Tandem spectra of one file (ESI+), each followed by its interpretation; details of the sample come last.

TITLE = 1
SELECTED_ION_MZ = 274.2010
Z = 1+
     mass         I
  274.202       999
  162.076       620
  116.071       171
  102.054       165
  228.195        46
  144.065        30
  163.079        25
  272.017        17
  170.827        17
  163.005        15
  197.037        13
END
Ion C14H28NO4+, likely [M+H]+ of C14H27NO4; structure open. Class: Carboxylic acids and derivatives. Retention time: 2.7 min.

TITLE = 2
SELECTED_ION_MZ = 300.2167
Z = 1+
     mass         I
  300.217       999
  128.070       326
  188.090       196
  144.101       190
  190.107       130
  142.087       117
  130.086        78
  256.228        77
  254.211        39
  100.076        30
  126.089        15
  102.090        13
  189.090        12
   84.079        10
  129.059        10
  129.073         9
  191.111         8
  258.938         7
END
Ion formula C16H30NO4+; adduct and structure open. Class: Carboxylic acids and derivatives. Retention time: 2.8 min.

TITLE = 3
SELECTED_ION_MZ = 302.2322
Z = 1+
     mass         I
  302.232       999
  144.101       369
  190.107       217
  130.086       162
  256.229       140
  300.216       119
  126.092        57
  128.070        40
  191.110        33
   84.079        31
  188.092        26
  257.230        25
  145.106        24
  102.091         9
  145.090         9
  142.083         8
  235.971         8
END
Ion formula C16H32NO4+; adduct and structure open. Class: Carboxylic acids and derivatives. Retention time: 2.8 min.

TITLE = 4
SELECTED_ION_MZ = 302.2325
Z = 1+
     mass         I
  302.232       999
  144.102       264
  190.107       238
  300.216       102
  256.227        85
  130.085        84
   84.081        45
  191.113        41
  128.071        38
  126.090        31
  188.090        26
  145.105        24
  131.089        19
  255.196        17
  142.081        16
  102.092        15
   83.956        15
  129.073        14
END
Ion formula C16H32NO4+; adduct and structure open. Class: Carboxylic acids and derivatives. Retention time: 2.9 min.

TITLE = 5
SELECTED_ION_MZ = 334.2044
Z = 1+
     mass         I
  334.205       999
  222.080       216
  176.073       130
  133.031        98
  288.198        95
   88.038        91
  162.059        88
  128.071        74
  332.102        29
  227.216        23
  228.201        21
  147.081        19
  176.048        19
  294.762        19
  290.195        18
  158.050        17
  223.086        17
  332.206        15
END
Ion C16H32NO4S+, likely [M+H]+ of C16H31NO4S; structure open. Class: Carboxylic acids and derivatives. Retention time: 2.9 min.

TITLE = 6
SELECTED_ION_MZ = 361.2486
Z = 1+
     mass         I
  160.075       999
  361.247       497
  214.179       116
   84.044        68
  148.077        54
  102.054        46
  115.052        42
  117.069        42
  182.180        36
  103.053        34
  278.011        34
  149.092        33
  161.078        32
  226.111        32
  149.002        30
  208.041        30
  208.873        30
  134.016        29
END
Ion C21H33N2O3+, likely [M+H]+ of C21H32N2O3; structure open. Class: Indoles and derivatives. Retention time: 2.9 min.
Structure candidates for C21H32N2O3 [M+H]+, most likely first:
CCCCCCCCOC(=O)CCNCCc1c[nH]c2ccc(O)cc12 (in silico) 0.09
CCCCC(CC)COC(=O)CCNCCc1c[nH]c2ccc(O)cc12 (in silico) 0.08
other 0.83

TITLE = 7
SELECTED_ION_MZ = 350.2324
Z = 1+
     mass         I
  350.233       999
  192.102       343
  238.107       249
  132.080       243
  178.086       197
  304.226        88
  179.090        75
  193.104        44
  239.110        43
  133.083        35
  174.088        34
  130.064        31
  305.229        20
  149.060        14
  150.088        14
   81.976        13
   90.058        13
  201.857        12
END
Ion C20H32NO4+, likely [M+H]+ of C20H31NO4; structure open. Class: Carboxylic acids and derivatives. Retention time: 3.1 min.
Structure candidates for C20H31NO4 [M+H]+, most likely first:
CCCCC(CC)COC(=O)CCNC(Cc1ccccc1)C(=O)O (in silico) 0.16
other 0.84

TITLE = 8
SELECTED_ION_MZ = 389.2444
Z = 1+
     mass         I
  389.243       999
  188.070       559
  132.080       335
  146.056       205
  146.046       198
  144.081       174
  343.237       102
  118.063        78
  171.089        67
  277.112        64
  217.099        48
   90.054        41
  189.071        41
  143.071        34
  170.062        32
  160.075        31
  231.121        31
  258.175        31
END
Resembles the [M+H]+ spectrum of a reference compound (CCCCCCCCCNC(Cc1c[nH]c2ccccc12)C(=O)O, m/z 331.2380); the precursor differs by +C2H2O2. Likely C22H32N2O4, observed as [M+H]+. The formula is firmer than the structure. Retention time: 3.1 min.

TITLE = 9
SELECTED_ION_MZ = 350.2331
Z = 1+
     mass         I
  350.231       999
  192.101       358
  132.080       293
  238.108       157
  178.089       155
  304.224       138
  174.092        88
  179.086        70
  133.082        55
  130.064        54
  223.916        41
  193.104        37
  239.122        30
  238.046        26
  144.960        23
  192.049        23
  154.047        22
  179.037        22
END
Ion C20H32NO4+, likely [M+H]+ of C20H31NO4; structure open. Class: Carboxylic acids and derivatives. Retention time: 3.1 min.
Structure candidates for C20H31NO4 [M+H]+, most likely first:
CCCCC(CC)COC(=O)CCNC(Cc1ccccc1)C(=O)O (in silico) 0.16
other 0.84

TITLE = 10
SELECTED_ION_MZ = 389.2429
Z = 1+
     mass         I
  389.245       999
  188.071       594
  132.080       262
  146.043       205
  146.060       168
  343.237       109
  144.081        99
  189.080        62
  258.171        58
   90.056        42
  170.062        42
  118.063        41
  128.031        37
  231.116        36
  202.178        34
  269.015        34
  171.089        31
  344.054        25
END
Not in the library, but it fragments like a known compound (CCCCCCCCCNC(Cc1c[nH]c2ccccc12)C(=O)O) offset by +58.0055 = +C2H2O2. That gives C22H32N2O4 ([M+H]+). The link is tentative. Retention time: 3.1 min.

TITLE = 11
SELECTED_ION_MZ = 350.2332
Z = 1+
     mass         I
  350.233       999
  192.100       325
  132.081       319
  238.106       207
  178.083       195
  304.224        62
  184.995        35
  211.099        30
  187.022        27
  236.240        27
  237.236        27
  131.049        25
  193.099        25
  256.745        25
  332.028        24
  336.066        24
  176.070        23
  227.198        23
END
Ion C20H32NO4+, likely [M+H]+ of C20H31NO4; structure open. Class: Carboxylic acids and derivatives. Retention time: 3.1 min.
Structure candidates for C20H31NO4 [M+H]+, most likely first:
CCCCC(CC)COC(=O)CCNC(Cc1ccccc1)C(=O)O (in silico) 0.16
other 0.84

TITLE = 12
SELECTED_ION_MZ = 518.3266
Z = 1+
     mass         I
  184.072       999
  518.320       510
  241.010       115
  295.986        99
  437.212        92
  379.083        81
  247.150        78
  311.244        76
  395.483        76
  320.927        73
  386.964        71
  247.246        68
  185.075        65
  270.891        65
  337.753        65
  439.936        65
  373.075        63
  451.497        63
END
Level 3: LPC 18:3 | C26H48NO7P | [M+H]+. The chain is known only by its carbons and double bonds. Retention time: 3.7 min.

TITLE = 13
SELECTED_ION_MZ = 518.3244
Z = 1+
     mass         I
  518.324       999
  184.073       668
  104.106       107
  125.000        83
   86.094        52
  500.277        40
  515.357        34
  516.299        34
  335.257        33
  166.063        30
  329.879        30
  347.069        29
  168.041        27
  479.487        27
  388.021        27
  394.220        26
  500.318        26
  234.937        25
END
lysophosphatidylcholine; LPC 18:3; C26H48NO7P; [M+H]+. Retention time: 3.7 min.

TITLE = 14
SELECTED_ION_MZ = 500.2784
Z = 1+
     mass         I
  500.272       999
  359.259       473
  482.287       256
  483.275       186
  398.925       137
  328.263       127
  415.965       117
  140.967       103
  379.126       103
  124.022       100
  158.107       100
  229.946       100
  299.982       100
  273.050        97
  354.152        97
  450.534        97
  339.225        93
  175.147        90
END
Fragments are those of a lysophosphatidylethanolamine. Mass fits LPE 20:5, C25H42NO7P, as [M+H]+. Retention time: 3.7 min.

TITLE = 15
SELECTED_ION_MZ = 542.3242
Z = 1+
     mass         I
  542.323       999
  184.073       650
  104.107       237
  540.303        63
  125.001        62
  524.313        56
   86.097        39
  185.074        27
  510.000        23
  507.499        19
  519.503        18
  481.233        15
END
Level 3: LPC 20:5 | C28H48NO7P | [M+H]+. Retention time: 3.8 min.

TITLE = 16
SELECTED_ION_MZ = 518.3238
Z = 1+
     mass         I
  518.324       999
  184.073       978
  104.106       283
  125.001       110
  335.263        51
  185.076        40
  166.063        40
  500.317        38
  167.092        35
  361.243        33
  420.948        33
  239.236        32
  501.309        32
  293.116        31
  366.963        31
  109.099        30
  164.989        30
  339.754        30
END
Fragments are those of a lysophosphatidylcholine. Mass fits LPC 18:3, C26H48NO7P, as [M+H]+. Retention time: 3.8 min.

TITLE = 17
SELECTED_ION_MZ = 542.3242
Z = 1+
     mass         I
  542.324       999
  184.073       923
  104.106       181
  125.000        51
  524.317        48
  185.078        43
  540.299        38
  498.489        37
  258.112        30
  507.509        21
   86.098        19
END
Level 3: LPC 20:5 | C28H48NO7P | [M+H]+. Retention time: 3.9 min.

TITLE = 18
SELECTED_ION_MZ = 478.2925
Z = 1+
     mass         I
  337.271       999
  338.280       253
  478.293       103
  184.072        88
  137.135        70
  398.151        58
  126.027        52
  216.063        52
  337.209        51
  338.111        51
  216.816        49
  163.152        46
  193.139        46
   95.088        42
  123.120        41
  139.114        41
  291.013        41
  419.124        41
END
Ion formula C23H45NO7P+; adduct and structure open. Class: Glycerophospholipids. Retention time: 4.0 min.

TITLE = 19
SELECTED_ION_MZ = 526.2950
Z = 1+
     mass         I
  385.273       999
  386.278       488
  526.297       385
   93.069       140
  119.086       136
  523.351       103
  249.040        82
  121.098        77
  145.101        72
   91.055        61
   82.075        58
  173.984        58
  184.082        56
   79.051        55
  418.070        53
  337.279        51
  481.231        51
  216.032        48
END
LPE 22:6, C27H44NO7P, [M+H]+; lysophosphatidylethanolamine by its class-specific fragments. Retention time: 4.0 min.

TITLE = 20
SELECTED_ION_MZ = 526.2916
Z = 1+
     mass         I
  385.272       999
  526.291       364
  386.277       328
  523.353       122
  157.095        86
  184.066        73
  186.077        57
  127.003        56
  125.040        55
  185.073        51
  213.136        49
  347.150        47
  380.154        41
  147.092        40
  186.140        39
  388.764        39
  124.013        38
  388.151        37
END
lysophosphatidylethanolamine; LPE 22:6; C27H44NO7P; [M+H]+. Retention time: 4.0 min.

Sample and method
Sample origin: Mus musculus
Mass spectrometer: maXis
Study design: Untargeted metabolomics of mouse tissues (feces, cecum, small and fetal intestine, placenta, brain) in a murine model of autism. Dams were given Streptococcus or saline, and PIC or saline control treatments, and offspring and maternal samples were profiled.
Data set: CalTech murine model autism study
